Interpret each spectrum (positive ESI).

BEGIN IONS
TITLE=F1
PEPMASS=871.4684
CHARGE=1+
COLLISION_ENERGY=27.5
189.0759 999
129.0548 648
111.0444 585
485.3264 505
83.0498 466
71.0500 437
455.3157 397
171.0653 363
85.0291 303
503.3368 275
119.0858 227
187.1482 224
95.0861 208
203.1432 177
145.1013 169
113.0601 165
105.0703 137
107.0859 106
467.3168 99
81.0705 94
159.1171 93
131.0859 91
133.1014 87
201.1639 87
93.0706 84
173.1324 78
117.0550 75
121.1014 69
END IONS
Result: Ion C44H71O17+, likely [M+H]+ of C44H70O17; structure open.
Peak formulas, by exact mass: 71.0500 = C4H7O+ | 81.0705 = C6H9+ | 83.0498 = C5H7O+ | 85.0291 = C4H5O2+ | 93.0706 = C7H9+ | 95.0861 = C7H11+ | 105.0703 = C8H9+ | 107.0859 = C8H11+ | 111.0444 = C6H7O2+ | 113.0601 = C6H9O2+ | 117.0550 = C5H9O3+ | 119.0858 = C9H11+ | 121.1014 = C9H13+ | 129.0548 = C6H9O3+ | 131.0859 = C10H11+ | 133.1014 = C10H13+ | 145.1013 = C11H13+ | 159.1171 = C12H15+ | 171.0653 = C8H11O4+ | 173.1324 = C13H17+ | 187.1482 = C14H19+ | 189.0759 = C8H13O5+ | 201.1639 = C15H21+ | 203.1432 = C14H19O+ | 455.3157 = C29H43O4+ | 467.3168 = C30H43O4+ | 485.3264 = C30H45O5+ | 503.3368 = C30H47O6+

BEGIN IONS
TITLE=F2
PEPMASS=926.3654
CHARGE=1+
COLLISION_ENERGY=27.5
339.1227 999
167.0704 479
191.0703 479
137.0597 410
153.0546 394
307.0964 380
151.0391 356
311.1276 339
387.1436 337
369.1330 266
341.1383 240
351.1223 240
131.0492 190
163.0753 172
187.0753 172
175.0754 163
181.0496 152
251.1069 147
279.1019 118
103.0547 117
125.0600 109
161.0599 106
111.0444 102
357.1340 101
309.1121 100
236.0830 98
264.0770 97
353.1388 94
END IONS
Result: Ion C43H60NO21+, likely [M+NH4]+ of C43H56O21; structure open.
Peak formulas, by exact mass: 103.0547 = C8H7+ | 111.0444 = C6H7O2+ | 125.0600 = C7H9O2+ | 131.0492 = C9H7O+ | 137.0597 = C8H9O2+ | 151.0391 = C8H7O3+ | 153.0546 = C8H9O3+ | 161.0599 = C10H9O2+ | 163.0753 = C10H11O2+ | 167.0704 = C9H11O3+ | 175.0754 = C11H11O2+ | 181.0496 = C9H9O4+ | 187.0753 = C12H11O2+ | 191.0703 = C11H11O3+ | 251.1069 = C17H15O2+ | 279.1019 = C18H15O3+ | 307.0964 = C19H15O4+ | 309.1121 = C19H17O4+ | 311.1276 = C19H19O4+ | 339.1227 = C20H19O5+ | 341.1383 = C20H21O5+ | 353.1388 = C21H21O5+ | 357.1340 = C20H21O6+ | 369.1330 = C21H21O6+ | 387.1436 = C21H23O7+

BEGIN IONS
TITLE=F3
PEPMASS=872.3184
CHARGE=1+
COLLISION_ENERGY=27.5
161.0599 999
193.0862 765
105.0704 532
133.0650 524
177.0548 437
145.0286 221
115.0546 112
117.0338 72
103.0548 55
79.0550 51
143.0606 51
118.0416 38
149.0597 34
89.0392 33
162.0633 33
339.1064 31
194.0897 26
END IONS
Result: Ion C39H54NO21+, likely [M+NH4]+ of C39H50O21; structure open. Class: Organooxygen compounds.
Peak formulas, by exact mass: 79.0550 = C6H7+ | 103.0548 = C8H7+ | 105.0704 = C8H9+ | 115.0546 = C9H7+ | 117.0338 = C8H5O+ | 133.0650 = C9H9O+ | 145.0286 = C9H5O2+ | 161.0599 = C10H9O2+ | 177.0548 = C10H9O3+ | 193.0862 = C11H13O3+

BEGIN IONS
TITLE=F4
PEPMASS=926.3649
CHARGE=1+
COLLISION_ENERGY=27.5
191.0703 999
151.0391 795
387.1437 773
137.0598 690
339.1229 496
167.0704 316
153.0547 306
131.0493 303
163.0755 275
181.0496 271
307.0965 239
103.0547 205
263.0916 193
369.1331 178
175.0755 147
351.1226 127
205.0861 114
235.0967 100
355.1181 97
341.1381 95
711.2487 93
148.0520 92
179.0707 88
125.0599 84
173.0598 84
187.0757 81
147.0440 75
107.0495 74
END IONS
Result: Ion C43H60NO21+, likely [M+NH4]+ of C43H56O21; structure open.
Peak formulas, by exact mass: 103.0547 = C8H7+ | 107.0495 = C7H7O+ | 125.0599 = C7H9O2+ | 131.0493 = C9H7O+ | 137.0598 = C8H9O2+ | 147.0440 = C9H7O2+ | 151.0391 = C8H7O3+ | 153.0547 = C8H9O3+ | 163.0755 = C10H11O2+ | 167.0704 = C9H11O3+ | 173.0598 = C11H9O2+ | 175.0755 = C11H11O2+ | 179.0707 = C10H11O3+ | 181.0496 = C9H9O4+ | 187.0757 = C12H11O2+ | 191.0703 = C11H11O3+ | 205.0861 = C12H13O3+ | 235.0967 = C13H15O4+ | 263.0916 = C14H15O5+ | 307.0965 = C19H15O4+ | 339.1229 = C20H19O5+ | 341.1381 = C20H21O5+ | 351.1226 = C21H19O5+ | 355.1181 = C20H19O6+ | 369.1331 = C21H21O6+ | 387.1437 = C21H23O7+

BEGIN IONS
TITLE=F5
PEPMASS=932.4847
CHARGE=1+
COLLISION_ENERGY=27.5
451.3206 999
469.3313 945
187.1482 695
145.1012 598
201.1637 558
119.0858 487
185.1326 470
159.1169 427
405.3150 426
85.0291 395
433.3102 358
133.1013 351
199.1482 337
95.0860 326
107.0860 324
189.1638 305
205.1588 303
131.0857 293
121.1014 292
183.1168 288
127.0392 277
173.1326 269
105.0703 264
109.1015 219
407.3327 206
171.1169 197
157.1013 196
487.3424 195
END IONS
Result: Ion C45H74NO19+, likely [M+NH4]+ of C45H70O19; structure open.
Peak formulas, by exact mass: 85.0291 = C4H5O2+ | 95.0860 = C7H11+ | 105.0703 = C8H9+ | 107.0860 = C8H11+ | 109.1015 = C8H13+ | 119.0858 = C9H11+ | 121.1014 = C9H13+ | 127.0392 = C6H7O3+ | 131.0857 = C10H11+ | 133.1013 = C10H13+ | 145.1012 = C11H13+ | 157.1013 = C12H13+ | 159.1169 = C12H15+ | 171.1169 = C13H15+ | 173.1326 = C13H17+ | 183.1168 = C14H15+ | 185.1326 = C14H17+ | 187.1482 = C14H19+ | 189.1638 = C14H21+ | 199.1482 = C15H19+ | 201.1637 = C15H21+ | 205.1588 = C14H21O+ | 405.3150 = C29H41O+ | 407.3327 = C29H43O+ | 433.3102 = C30H41O2+ | 451.3206 = C30H43O3+ | 469.3313 = C30H45O4+ | 487.3424 = C30H47O5+

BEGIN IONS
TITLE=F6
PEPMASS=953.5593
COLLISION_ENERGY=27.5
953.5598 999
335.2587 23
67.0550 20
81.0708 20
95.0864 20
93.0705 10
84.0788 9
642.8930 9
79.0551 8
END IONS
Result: No annotation.

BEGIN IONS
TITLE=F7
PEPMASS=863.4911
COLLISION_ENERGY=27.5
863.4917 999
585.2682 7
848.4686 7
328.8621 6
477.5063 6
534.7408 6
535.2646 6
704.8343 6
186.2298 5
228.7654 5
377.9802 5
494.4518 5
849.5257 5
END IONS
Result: Unassigned.

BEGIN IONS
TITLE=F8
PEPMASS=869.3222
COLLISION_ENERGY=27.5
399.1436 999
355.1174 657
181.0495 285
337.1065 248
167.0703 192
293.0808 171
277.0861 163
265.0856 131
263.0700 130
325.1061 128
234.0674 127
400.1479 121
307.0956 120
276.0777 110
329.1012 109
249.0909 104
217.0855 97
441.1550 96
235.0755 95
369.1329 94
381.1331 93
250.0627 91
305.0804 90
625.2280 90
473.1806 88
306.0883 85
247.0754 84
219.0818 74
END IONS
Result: No confident match or formula.

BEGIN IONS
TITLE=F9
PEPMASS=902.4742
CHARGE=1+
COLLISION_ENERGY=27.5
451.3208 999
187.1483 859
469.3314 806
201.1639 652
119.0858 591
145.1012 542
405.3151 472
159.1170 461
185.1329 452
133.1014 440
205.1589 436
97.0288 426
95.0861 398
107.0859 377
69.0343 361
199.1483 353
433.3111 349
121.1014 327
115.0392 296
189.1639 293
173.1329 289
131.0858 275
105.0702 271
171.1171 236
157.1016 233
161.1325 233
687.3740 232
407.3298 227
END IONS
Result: Ion C44H72NO18+, likely [M+NH4]+ of C44H68O18; structure open.
Peak formulas, by exact mass: 69.0343 = C4H5O+ | 95.0861 = C7H11+ | 97.0288 = C5H5O2+ | 105.0702 = C8H9+ | 107.0859 = C8H11+ | 115.0392 = C5H7O3+ | 119.0858 = C9H11+ | 121.1014 = C9H13+ | 131.0858 = C10H11+ | 133.1014 = C10H13+ | 145.1012 = C11H13+ | 157.1016 = C12H13+ | 159.1170 = C12H15+ | 161.1325 = C12H17+ | 171.1171 = C13H15+ | 173.1329 = C13H17+ | 185.1329 = C14H17+ | 187.1483 = C14H19+ | 189.1639 = C14H21+ | 199.1483 = C15H19+ | 201.1639 = C15H21+ | 205.1589 = C14H21O+ | 405.3151 = C29H41O+ | 433.3111 = C30H41O2+ | 451.3208 = C30H43O3+ | 469.3314 = C30H45O4+

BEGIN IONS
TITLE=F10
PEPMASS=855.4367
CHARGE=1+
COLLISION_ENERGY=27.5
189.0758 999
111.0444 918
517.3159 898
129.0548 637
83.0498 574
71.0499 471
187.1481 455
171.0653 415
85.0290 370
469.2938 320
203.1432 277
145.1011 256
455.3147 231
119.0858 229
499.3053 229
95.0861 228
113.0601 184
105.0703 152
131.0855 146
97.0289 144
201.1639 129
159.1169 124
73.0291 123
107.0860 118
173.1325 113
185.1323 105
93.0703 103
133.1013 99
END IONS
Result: Ion C43H67O17+, likely [M+H]+ of C43H66O17; structure open.
Peak formulas, by exact mass: 71.0499 = C4H7O+ | 73.0291 = C3H5O2+ | 83.0498 = C5H7O+ | 85.0290 = C4H5O2+ | 93.0703 = C7H9+ | 95.0861 = C7H11+ | 97.0289 = C5H5O2+ | 105.0703 = C8H9+ | 107.0860 = C8H11+ | 111.0444 = C6H7O2+ | 113.0601 = C6H9O2+ | 119.0858 = C9H11+ | 129.0548 = C6H9O3+ | 131.0855 = C10H11+ | 133.1013 = C10H13+ | 145.1011 = C11H13+ | 159.1169 = C12H15+ | 171.0653 = C8H11O4+ | 173.1325 = C13H17+ | 185.1323 = C14H17+ | 187.1481 = C14H19+ | 189.0758 = C8H13O5+ | 201.1639 = C15H21+ | 203.1432 = C14H19O+ | 499.3053 = C30H43O6+ | 517.3159 = C30H45O7+

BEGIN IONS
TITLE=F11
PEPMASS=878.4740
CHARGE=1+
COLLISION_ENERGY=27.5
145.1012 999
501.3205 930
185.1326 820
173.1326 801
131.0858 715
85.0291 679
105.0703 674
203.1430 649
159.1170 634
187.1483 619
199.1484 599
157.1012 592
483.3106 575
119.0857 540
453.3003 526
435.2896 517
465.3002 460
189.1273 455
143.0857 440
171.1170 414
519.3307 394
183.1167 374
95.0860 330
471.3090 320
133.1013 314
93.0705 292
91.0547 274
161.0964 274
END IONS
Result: Ion C42H72NO18+, likely [M+NH4]+ of C42H68O18; structure open.
Peak formulas, by exact mass: 85.0291 = C4H5O2+ | 91.0547 = C7H7+ | 93.0705 = C7H9+ | 95.0860 = C7H11+ | 105.0703 = C8H9+ | 119.0857 = C9H11+ | 131.0858 = C10H11+ | 133.1013 = C10H13+ | 143.0857 = C11H11+ | 145.1012 = C11H13+ | 157.1012 = C12H13+ | 159.1170 = C12H15+ | 161.0964 = C11H13O+ | 171.1170 = C13H15+ | 173.1326 = C13H17+ | 183.1167 = C14H15+ | 185.1326 = C14H17+ | 187.1483 = C14H19+ | 189.1273 = C13H17O+ | 199.1484 = C15H19+ | 203.1430 = C14H19O+ | 435.2896 = C29H39O3+ | 453.3003 = C29H41O4+ | 465.3002 = C30H41O4+

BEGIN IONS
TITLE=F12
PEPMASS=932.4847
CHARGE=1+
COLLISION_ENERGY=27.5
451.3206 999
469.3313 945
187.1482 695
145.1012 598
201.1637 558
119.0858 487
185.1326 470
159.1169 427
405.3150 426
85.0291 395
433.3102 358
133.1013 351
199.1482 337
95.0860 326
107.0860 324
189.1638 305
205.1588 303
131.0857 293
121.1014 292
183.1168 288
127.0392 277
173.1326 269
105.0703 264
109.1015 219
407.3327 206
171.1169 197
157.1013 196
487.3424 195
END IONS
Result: Ion C45H74NO19+, likely [M+NH4]+ of C45H70O19; structure open.
Peak formulas, by exact mass: 85.0291 = C4H5O2+ | 95.0860 = C7H11+ | 105.0703 = C8H9+ | 107.0860 = C8H11+ | 109.1015 = C8H13+ | 119.0858 = C9H11+ | 121.1014 = C9H13+ | 127.0392 = C6H7O3+ | 131.0857 = C10H11+ | 133.1013 = C10H13+ | 145.1012 = C11H13+ | 157.1013 = C12H13+ | 159.1169 = C12H15+ | 171.1169 = C13H15+ | 173.1326 = C13H17+ | 183.1168 = C14H15+ | 185.1326 = C14H17+ | 187.1482 = C14H19+ | 189.1638 = C14H21+ | 199.1482 = C15H19+ | 201.1637 = C15H21+ | 205.1588 = C14H21O+ | 405.3150 = C29H41O+ | 407.3327 = C29H43O+ | 433.3102 = C30H41O2+ | 451.3206 = C30H43O3+ | 469.3313 = C30H45O4+ | 487.3424 = C30H47O5+

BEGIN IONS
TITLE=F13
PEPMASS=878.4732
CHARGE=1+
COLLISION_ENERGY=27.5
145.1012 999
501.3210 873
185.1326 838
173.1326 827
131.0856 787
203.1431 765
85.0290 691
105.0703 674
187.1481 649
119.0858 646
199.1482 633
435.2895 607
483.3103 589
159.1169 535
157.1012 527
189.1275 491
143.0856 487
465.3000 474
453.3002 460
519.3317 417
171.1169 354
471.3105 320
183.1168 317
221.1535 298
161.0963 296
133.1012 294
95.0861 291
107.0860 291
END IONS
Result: Ion C42H72NO18+, likely [M+NH4]+ of C42H68O18; structure open.
Peak formulas, by exact mass: 85.0290 = C4H5O2+ | 95.0861 = C7H11+ | 105.0703 = C8H9+ | 107.0860 = C8H11+ | 119.0858 = C9H11+ | 131.0856 = C10H11+ | 133.1012 = C10H13+ | 143.0856 = C11H11+ | 145.1012 = C11H13+ | 157.1012 = C12H13+ | 159.1169 = C12H15+ | 161.0963 = C11H13O+ | 171.1169 = C13H15+ | 173.1326 = C13H17+ | 183.1168 = C14H15+ | 185.1326 = C14H17+ | 187.1481 = C14H19+ | 189.1275 = C13H17O+ | 199.1482 = C15H19+ | 203.1431 = C14H19O+ | 221.1535 = C14H21O2+ | 435.2895 = C29H39O3+ | 453.3002 = C29H41O4+ | 465.3000 = C30H41O4+ | 471.3105 = C29H43O5+ | 501.3210 = C30H45O6+ | 519.3317 = C30H47O7+

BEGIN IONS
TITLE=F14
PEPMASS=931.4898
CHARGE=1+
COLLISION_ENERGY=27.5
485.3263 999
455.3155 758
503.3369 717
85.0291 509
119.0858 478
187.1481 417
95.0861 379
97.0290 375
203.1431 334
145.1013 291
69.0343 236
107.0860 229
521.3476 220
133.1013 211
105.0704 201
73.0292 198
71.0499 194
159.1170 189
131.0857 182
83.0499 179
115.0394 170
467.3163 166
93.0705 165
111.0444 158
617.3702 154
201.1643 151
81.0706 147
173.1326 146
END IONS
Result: Ion C46H75O19+, likely [M+H]+ of C46H74O19; structure open.
Peak formulas, by exact mass: 69.0343 = C4H5O+ | 71.0499 = C4H7O+ | 73.0292 = C3H5O2+ | 81.0706 = C6H9+ | 83.0499 = C5H7O+ | 85.0291 = C4H5O2+ | 93.0705 = C7H9+ | 95.0861 = C7H11+ | 97.0290 = C5H5O2+ | 105.0704 = C8H9+ | 107.0860 = C8H11+ | 111.0444 = C6H7O2+ | 115.0394 = C5H7O3+ | 119.0858 = C9H11+ | 131.0857 = C10H11+ | 133.1013 = C10H13+ | 145.1013 = C11H13+ | 159.1170 = C12H15+ | 173.1326 = C13H17+ | 187.1481 = C14H19+ | 201.1643 = C15H21+ | 203.1431 = C14H19O+ | 455.3155 = C29H43O4+ | 467.3163 = C30H43O4+ | 485.3263 = C30H45O5+ | 503.3369 = C30H47O6+ | 521.3476 = C30H49O7+ | 617.3702 = C35H53O9+

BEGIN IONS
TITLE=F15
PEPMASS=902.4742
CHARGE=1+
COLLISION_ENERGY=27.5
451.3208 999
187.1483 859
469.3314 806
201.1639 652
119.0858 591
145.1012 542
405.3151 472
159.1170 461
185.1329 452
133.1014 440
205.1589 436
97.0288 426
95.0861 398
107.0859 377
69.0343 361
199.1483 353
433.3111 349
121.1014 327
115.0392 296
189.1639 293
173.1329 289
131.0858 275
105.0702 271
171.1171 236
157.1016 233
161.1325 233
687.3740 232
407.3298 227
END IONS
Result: Ion C44H72NO18+, likely [M+NH4]+ of C44H68O18; structure open.
Peak formulas, by exact mass: 69.0343 = C4H5O+ | 95.0861 = C7H11+ | 97.0288 = C5H5O2+ | 105.0702 = C8H9+ | 107.0859 = C8H11+ | 115.0392 = C5H7O3+ | 119.0858 = C9H11+ | 121.1014 = C9H13+ | 131.0858 = C10H11+ | 133.1014 = C10H13+ | 145.1012 = C11H13+ | 157.1016 = C12H13+ | 159.1170 = C12H15+ | 161.1325 = C12H17+ | 171.1171 = C13H15+ | 173.1329 = C13H17+ | 185.1329 = C14H17+ | 187.1483 = C14H19+ | 189.1639 = C14H21+ | 199.1483 = C15H19+ | 201.1639 = C15H21+ | 205.1589 = C14H21O+ | 405.3151 = C29H41O+ | 433.3111 = C30H41O2+ | 451.3208 = C30H43O3+ | 469.3314 = C30H45O4+

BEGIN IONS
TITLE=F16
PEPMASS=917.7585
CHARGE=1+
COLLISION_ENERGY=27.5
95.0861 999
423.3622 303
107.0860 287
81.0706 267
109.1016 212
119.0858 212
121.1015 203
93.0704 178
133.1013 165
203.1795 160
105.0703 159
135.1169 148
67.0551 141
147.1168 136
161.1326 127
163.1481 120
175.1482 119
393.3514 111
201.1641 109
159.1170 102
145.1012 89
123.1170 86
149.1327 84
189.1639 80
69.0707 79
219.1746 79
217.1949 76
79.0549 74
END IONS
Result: Ion formula C60H101O6+; adduct and structure open. Class: Prenol lipids.
Peak formulas, by exact mass: 67.0551 = C5H7+ | 69.0707 = C5H9+ | 79.0549 = C6H7+ | 81.0706 = C6H9+ | 93.0704 = C7H9+ | 95.0861 = C7H11+ | 105.0703 = C8H9+ | 107.0860 = C8H11+ | 109.1016 = C8H13+ | 119.0858 = C9H11+ | 121.1015 = C9H13+ | 123.1170 = C9H15+ | 133.1013 = C10H13+ | 135.1169 = C10H15+ | 145.1012 = C11H13+ | 147.1168 = C11H15+ | 149.1327 = C11H17+ | 159.1170 = C12H15+ | 161.1326 = C12H17+ | 163.1481 = C12H19+ | 175.1482 = C13H19+ | 189.1639 = C14H21+ | 201.1641 = C15H21+ | 203.1795 = C15H23+ | 217.1949 = C16H25+ | 219.1746 = C15H23O+ | 393.3514 = C29H45+ | 423.3622 = C30H47O+

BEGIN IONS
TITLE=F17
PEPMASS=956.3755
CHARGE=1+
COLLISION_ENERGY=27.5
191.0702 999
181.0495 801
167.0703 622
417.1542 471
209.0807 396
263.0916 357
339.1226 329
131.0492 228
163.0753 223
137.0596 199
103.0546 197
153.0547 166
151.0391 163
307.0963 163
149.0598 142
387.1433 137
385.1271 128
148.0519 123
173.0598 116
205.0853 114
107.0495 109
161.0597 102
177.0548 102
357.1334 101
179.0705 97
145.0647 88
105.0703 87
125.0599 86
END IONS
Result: Ion C44H62NO22+, likely [M+NH4]+ of C44H58O22; structure open. Class: Lignan glycosides.
Peak formulas, by exact mass: 103.0546 = C8H7+ | 105.0703 = C8H9+ | 107.0495 = C7H7O+ | 125.0599 = C7H9O2+ | 131.0492 = C9H7O+ | 137.0596 = C8H9O2+ | 145.0647 = C10H9O+ | 148.0519 = C9H8O2+• | 149.0598 = C9H9O2+ | 151.0391 = C8H7O3+ | 153.0547 = C8H9O3+ | 161.0597 = C10H9O2+ | 163.0753 = C10H11O2+ | 167.0703 = C9H11O3+ | 173.0598 = C11H9O2+ | 177.0548 = C10H9O3+ | 179.0705 = C10H11O3+ | 181.0495 = C9H9O4+ | 191.0702 = C11H11O3+ | 209.0807 = C11H13O4+ | 263.0916 = C14H15O5+ | 307.0963 = C19H15O4+ | 339.1226 = C20H19O5+ | 357.1334 = C20H21O6+ | 417.1542 = C22H25O8+

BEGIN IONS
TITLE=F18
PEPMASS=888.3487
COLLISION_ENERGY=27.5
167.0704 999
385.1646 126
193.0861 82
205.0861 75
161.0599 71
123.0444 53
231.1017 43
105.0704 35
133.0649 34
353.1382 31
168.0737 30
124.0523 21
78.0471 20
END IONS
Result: Not annotated.

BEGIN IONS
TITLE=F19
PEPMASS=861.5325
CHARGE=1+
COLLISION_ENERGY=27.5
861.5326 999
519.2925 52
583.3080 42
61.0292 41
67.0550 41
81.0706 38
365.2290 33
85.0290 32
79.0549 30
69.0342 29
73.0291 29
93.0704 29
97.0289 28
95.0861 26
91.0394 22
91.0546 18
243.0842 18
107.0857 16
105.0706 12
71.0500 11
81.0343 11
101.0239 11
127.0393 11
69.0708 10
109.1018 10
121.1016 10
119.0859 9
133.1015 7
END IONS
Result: Ion C46H78NaO13+, likely [M+Na]+ of C46H78O13; structure open.
Peak formulas, by exact mass: 61.0292 = C2H5O2+ | 67.0550 = C5H7+ | 69.0342 = C4H5O+ | 69.0708 = C5H9+ | 71.0500 = C4H7O+ | 73.0291 = C3H5O2+ | 79.0549 = C6H7+ | 81.0343 = C5H5O+ | 81.0706 = C6H9+ | 85.0290 = C4H5O2+ | 91.0394 = C3H7O3+ | 91.0546 = C7H7+ | 93.0704 = C7H9+ | 95.0861 = C7H11+ | 97.0289 = C5H5O2+ | 101.0239 = C4H5O3+ | 105.0706 = C8H9+ | 107.0857 = C8H11+ | 109.1018 = C8H13+ | 119.0859 = C9H11+ | 121.1016 = C9H13+ | 127.0393 = C6H7O3+ | 133.1015 = C10H13+ | 243.0842 = C9H16NaO6+ | 519.2925 = C27H44NaO8+ | 861.5326 = precursor

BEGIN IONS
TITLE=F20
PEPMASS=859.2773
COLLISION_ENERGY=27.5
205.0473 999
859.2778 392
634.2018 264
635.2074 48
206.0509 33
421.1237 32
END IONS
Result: No annotation.

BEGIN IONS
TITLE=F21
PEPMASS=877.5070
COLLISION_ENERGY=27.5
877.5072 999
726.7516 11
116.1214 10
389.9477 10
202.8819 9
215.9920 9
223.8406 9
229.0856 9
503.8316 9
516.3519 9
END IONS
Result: Unassigned.

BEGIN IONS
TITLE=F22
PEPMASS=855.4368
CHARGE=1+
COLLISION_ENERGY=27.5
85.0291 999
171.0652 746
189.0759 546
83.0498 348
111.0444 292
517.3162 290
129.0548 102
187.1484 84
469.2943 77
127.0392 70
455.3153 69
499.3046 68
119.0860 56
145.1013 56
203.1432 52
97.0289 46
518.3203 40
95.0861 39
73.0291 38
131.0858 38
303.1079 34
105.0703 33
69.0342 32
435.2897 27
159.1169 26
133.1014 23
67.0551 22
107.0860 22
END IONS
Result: Ion C43H67O17+, likely [M+H]+ of C43H66O17; structure open.
Peak formulas, by exact mass: 83.0498 = C5H7O+ | 85.0291 = C4H5O2+ | 97.0289 = C5H5O2+ | 111.0444 = C6H7O2+ | 119.0860 = C9H11+ | 127.0392 = C6H7O3+ | 129.0548 = C6H9O3+ | 145.1013 = C11H13+ | 171.0652 = C8H11O4+ | 187.1484 = C14H19+ | 189.0759 = C8H13O5+ | 203.1432 = C14H19O+ | 455.3153 = C29H43O4+ | 517.3162 = C30H45O7+

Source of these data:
Organism listed for the study: Platycodon grandiflorus
Instrument: Q Exactive
Study: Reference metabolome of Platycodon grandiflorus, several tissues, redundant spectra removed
